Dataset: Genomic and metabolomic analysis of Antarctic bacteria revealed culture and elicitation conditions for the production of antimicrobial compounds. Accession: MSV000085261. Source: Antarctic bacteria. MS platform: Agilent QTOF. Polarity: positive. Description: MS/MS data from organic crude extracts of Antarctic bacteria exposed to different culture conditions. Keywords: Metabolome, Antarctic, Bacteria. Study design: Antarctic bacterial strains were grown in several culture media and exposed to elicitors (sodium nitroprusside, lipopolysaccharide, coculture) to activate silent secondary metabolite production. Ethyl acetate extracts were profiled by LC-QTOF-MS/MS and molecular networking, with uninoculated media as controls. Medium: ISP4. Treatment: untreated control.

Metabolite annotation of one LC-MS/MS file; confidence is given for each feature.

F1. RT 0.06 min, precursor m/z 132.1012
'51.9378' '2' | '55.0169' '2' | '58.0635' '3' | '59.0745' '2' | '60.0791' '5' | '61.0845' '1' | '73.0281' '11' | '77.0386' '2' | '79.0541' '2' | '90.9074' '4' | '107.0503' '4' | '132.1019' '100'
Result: Ion formula C6H14NO2+; adduct and structure open. (p = 1.00).
Chance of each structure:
- Beta-alanine betaine, C[N+](C)(C)CCC(=O)[O-] as [M+H]+ (0.30)
- (2-hydroxy-3-oxopropyl)-trimethylazanium, C[N+](C)(C)CC(O)C=O as [M]+ (0.04)
- none of these (0.66)

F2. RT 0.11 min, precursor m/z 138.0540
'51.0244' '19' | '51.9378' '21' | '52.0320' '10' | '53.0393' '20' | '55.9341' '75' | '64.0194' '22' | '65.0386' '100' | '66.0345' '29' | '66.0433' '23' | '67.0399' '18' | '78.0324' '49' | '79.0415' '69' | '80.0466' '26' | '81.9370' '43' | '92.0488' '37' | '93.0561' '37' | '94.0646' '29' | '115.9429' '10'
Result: Ion formula C7H8NO2+; adduct and structure open. Class: Pyridines and derivatives. (p = 1.00)

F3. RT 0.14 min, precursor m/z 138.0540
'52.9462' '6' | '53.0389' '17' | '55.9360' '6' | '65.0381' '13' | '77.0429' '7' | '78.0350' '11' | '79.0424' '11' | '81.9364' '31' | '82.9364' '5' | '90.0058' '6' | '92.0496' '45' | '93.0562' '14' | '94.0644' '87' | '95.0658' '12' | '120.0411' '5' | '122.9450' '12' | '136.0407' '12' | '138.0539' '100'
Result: Ion formula C7H8NO2+; adduct and structure open. Class: Pyridines and derivatives. (p = 1.00)

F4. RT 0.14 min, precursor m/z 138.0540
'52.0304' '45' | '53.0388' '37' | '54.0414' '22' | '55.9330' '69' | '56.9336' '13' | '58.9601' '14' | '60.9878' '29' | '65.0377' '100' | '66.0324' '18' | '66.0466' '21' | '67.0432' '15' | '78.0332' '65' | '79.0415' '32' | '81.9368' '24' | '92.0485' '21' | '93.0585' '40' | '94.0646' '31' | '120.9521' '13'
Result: Ion formula C7H8NO2+; adduct and structure open. Class: Pyridines and derivatives. (p = 1.00)

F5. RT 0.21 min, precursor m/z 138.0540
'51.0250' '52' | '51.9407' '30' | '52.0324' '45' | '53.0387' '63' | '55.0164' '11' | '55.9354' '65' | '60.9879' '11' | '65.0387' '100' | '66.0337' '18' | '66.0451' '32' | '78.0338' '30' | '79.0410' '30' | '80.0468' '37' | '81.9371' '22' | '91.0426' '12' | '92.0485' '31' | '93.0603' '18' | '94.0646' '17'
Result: Ion formula C7H8NO2+; adduct and structure open. Class: Pyridines and derivatives. (p = 1.00)

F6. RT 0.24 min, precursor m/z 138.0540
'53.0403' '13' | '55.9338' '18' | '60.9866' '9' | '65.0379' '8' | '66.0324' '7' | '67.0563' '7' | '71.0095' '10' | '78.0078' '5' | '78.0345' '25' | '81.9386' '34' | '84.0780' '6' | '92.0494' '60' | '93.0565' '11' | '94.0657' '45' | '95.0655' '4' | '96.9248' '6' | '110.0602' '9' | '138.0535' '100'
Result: Ion formula C7H8NO2+; adduct and structure open. Class: Pyridines and derivatives. (p = 1.00)

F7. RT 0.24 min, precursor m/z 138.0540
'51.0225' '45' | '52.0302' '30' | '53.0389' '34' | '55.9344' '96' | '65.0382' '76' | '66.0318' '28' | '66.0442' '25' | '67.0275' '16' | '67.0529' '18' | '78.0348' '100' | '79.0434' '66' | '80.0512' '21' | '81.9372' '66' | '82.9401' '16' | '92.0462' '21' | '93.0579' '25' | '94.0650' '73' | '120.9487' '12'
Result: Ion formula C7H8NO2+; adduct and structure open. Class: Pyridines and derivatives. (p = 1.00)

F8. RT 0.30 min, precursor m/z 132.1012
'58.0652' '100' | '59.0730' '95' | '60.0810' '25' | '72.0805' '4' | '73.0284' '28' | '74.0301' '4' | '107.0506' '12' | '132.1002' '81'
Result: Ion formula C6H14NO2+; adduct and structure open. Class: Organonitrogen compounds. (p = 1.00).
Chance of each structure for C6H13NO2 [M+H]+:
- Beta-alanine betaine, C[N+](C)(C)CCC(=O)[O-] (0.44)
- none of these (0.56)

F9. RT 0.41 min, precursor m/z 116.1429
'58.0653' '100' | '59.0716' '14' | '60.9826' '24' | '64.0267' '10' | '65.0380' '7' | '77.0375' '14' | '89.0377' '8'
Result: Ion formula C7H18N+; adduct and structure open. Class: Organonitrogen compounds. (p = 0.99).
Chance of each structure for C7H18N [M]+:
- butyl(trimethyl)azanium, CCCC[N+](C)(C)C (0.23)
- none of these (0.77)

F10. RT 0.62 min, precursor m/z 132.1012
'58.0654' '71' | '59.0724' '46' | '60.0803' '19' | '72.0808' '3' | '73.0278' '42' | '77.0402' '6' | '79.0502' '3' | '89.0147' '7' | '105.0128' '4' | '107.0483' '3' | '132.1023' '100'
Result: Ion formula C6H14NO2+; adduct and structure open. Class: Organonitrogen compounds. (p = 1.00).
Chance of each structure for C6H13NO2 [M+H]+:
- Beta-alanine betaine, C[N+](C)(C)CCC(=O)[O-] (0.44)
- none of these (0.56)

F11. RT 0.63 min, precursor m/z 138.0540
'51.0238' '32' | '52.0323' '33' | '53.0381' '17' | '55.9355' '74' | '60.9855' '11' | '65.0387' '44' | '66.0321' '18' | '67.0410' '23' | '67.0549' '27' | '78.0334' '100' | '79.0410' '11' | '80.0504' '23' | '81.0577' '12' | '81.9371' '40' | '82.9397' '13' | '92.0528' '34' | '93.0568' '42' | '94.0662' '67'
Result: Ion formula C7H8NO2+; adduct and structure open. Class: Pyridines and derivatives. (p = 1.00)

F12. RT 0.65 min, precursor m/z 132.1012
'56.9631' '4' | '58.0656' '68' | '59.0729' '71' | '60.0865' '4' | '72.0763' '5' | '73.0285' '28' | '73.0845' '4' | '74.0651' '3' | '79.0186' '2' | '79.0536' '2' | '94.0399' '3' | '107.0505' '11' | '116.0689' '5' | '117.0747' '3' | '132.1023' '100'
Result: Ion formula C6H14NO2+; adduct and structure open. Class: Organonitrogen compounds. (p = 1.00).
Chance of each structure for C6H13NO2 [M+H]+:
- Beta-alanine betaine, C[N+](C)(C)CCC(=O)[O-] (0.42)
- none of these (0.58)

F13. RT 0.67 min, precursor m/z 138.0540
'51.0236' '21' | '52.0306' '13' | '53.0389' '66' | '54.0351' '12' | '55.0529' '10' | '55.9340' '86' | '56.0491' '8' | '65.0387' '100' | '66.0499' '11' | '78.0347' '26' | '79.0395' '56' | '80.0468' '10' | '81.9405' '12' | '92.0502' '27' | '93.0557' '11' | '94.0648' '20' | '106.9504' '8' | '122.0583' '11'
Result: Ion formula C7H8NO2+; adduct and structure open. Class: Pyridines and derivatives. (p = 1.00)

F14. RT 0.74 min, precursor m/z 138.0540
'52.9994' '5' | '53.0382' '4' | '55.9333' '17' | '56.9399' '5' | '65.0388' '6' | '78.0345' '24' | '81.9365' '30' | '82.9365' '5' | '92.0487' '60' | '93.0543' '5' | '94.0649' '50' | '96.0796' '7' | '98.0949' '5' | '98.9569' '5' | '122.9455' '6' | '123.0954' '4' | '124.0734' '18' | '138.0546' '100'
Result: Ion formula C7H8NO2+; adduct and structure open. Class: Pyridines and derivatives. (p = 1.00)

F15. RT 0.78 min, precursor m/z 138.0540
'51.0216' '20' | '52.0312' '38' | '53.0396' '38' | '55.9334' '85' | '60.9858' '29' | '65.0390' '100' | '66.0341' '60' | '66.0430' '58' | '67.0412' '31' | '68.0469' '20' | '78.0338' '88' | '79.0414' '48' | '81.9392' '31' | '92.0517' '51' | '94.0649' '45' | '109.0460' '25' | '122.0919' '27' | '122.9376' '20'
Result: Ion formula C7H8NO2+; adduct and structure open. Class: Pyridines and derivatives. (p = 1.00)

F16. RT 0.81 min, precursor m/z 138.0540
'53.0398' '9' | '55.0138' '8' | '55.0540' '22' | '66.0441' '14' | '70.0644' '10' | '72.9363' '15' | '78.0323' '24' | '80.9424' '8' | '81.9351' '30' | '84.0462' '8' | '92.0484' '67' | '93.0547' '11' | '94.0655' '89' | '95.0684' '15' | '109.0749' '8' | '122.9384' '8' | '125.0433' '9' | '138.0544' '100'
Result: Ion formula C7H8NO2+; adduct and structure open. (p = 1.00)

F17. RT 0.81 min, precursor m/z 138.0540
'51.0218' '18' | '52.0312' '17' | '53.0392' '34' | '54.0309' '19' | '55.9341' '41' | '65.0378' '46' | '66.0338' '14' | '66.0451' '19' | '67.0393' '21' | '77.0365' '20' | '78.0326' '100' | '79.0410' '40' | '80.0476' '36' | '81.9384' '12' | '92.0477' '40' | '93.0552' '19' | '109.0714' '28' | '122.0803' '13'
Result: Ion formula C7H8NO2+; adduct and structure open. Class: Pyridines and derivatives. (p = 1.00)

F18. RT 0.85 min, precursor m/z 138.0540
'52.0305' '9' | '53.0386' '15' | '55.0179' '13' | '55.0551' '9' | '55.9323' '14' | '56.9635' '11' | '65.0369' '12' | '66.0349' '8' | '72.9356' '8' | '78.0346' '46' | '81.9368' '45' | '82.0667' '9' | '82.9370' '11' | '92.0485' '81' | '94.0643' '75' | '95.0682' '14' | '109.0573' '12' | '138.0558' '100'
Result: Ion formula C7H8NO2+; adduct and structure open. Class: Pyridines and derivatives. (p = 1.00)

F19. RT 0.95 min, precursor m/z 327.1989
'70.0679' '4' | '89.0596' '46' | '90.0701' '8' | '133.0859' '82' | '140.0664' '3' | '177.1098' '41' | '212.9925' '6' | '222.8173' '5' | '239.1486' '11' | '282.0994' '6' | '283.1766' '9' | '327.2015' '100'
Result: heptaethylene glycol, OCCOCCOCCOCCOCCOCCOCCO; C14H30O8, [M+H]+. No standard was run. Class: Organooxygen compounds. (p = 0.93).
Chance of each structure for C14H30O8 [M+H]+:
- heptaethylene glycol, OCCOCCOCCOCCOCCOCCOCCO (0.93)
- none of these (0.07)

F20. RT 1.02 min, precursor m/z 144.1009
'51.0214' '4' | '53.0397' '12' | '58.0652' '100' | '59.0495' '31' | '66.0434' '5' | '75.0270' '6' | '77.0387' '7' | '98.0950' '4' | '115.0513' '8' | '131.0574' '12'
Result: Ion formula C7H14NO2+; adduct and structure open. (p = 0.99)

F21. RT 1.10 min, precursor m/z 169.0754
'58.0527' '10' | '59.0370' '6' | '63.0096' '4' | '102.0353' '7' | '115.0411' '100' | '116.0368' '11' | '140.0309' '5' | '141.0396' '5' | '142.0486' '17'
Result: Likely formula C11H8N2 ([M+H]+, ion C11H9N2+). (p = 0.93).
Chance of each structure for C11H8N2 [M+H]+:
- Norharman, c1ccc2c(c1)[nH]c1cnccc12 (0.36)
- 5-Carboline, c1ccc2c(c1)[nH]c1ccncc12 (0.05)
- Carboline, c1ccc2c(c1)[nH]c1ncccc12 (0.04)
- N#CC1C2=CC=NC2=CC2=CCC21 (0.03)
- none of these (0.52)

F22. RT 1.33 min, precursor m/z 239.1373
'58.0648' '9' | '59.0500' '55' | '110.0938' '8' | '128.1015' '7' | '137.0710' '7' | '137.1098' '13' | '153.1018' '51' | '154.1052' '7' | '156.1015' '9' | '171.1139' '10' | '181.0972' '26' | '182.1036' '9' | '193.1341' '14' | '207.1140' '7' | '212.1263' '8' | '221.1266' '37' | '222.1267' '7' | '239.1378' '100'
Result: Ion formula probably C12H19N2O3+. (p = 0.59)

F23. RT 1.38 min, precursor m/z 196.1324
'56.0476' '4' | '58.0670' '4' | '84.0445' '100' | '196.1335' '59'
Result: Ion formula C11H18NO2+; adduct and structure open. (p = 1.00)

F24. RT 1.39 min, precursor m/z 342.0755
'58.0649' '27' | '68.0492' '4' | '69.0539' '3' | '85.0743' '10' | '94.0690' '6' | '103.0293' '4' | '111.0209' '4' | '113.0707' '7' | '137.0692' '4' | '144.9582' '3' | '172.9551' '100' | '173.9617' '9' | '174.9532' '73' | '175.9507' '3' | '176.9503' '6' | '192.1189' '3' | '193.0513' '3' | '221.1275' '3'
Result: Likely formula C15H17Cl2N3O2 ([M+H]+, ion C15H18Cl2N3O2+). (p = 0.93)

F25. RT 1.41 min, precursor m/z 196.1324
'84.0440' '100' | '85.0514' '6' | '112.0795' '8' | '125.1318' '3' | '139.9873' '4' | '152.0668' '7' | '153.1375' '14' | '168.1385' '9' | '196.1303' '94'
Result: Ion formula C11H18NO2+; adduct and structure open. (p = 1.00)

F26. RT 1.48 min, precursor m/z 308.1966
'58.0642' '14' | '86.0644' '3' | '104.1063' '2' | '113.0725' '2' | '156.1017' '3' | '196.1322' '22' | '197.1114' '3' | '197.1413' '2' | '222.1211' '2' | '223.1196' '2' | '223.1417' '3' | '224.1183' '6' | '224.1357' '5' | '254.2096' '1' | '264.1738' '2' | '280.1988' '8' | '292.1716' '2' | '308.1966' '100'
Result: Ion formula probably C16H26N3O3+. (p = 0.57)

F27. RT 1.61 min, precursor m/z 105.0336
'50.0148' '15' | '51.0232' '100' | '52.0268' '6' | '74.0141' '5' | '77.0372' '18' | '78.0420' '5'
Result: Ion formula probably C7H5O+. (p = 0.85)

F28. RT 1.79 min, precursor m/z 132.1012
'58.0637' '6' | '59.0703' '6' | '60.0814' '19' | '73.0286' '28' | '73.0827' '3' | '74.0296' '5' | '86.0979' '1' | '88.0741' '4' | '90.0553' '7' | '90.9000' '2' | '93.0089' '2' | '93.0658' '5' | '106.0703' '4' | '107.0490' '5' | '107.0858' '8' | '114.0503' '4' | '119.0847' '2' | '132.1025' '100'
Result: Likely formula C6H13NO2 ([M+H]+, ion C6H14NO2+). (p = 0.92)

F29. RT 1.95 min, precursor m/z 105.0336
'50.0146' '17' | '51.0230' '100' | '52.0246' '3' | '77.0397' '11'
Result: Ion formula probably C7H5O+. (p = 0.85)
